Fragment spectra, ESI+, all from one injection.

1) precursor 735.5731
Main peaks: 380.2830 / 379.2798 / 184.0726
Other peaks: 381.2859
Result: Composition C42H80NaO8+; not identified further. Likely class: Glycerolipids. Observed at 8.4 min.

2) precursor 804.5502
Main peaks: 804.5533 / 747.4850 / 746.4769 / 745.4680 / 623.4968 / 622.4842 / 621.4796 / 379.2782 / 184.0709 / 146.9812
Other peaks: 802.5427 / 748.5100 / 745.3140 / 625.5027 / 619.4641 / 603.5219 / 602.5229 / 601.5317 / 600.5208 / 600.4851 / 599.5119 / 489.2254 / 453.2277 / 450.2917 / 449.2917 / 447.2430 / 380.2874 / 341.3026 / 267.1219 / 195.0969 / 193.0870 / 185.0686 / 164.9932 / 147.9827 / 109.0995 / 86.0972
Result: Composition C44H80NNaO8P+; not identified further. Likely class: Glycerophospholipids. Observed at 8.4 min.

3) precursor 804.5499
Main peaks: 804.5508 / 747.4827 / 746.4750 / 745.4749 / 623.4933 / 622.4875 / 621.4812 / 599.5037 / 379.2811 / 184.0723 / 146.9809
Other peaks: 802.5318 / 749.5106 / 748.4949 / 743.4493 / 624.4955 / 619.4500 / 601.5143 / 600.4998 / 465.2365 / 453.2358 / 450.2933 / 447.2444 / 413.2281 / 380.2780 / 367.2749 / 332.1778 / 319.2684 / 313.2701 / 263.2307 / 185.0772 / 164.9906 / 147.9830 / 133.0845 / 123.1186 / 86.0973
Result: Composition C44H80NNaO8P+; not identified further. Likely class: Glycerophospholipids. Observed at 8.4 min.

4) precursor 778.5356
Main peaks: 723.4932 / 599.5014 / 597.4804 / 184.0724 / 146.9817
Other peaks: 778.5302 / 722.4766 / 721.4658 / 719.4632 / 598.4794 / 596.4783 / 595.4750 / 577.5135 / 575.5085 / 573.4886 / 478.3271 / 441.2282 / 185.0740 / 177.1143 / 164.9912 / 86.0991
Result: Lipid PC 36:6 (C44H76NO8P, [M+H]+); chains and positions are not fixed. Observed at 8.5 min.

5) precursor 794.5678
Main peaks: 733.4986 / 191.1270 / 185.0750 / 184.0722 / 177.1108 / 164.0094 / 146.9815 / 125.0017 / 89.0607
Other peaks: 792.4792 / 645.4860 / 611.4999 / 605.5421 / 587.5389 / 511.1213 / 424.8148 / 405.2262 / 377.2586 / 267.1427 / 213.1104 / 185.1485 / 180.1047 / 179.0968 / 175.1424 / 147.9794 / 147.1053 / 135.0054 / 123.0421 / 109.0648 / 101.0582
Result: Ion formula probably C45H81NO8P+. Observed at 8.9 min.

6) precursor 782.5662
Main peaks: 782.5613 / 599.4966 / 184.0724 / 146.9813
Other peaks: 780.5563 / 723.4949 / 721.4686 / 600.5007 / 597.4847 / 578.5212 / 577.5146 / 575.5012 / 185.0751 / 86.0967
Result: Composition C42H82NNaO8P+; not identified further. Likely class: Glycerophospholipids. Observed at 9.4 min.

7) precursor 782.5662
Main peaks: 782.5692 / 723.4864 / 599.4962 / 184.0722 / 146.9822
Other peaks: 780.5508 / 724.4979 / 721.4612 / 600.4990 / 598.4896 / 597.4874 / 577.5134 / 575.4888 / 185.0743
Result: Composition C42H82NNaO8P+; not identified further. Likely class: Glycerophospholipids. Observed at 9.4 min.

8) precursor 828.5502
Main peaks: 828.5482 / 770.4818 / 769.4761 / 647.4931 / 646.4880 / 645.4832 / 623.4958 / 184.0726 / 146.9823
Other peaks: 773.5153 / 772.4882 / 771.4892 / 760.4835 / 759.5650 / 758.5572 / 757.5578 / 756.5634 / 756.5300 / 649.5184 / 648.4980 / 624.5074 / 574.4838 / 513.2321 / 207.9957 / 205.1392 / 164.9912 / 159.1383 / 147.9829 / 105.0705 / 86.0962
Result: Composition C46H80NNaO8P+; not identified further. Likely class: Glycerophospholipids. Observed at 9.4 min.

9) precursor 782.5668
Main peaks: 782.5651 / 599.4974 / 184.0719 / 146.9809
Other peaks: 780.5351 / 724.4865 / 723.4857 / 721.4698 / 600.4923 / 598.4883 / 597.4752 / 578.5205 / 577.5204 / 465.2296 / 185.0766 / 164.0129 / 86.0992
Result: Composition C42H82NNaO8P+; not identified further. Likely class: Glycerophospholipids. Observed at 9.9 min.

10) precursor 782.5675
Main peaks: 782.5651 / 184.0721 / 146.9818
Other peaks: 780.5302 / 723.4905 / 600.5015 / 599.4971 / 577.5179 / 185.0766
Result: Composition C42H82NNaO8P+; not identified further. Likely class: Glycerophospholipids. Observed at 10.4 min.

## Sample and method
Sample origin: Mus musculus
MS platform: maXis 4G
Material: duodenum
Treatment: glycocholic acid gavage
Extract: methanol-water (7:3)
Study: Bile acids gavage experiment
Tags: bile acids, mice
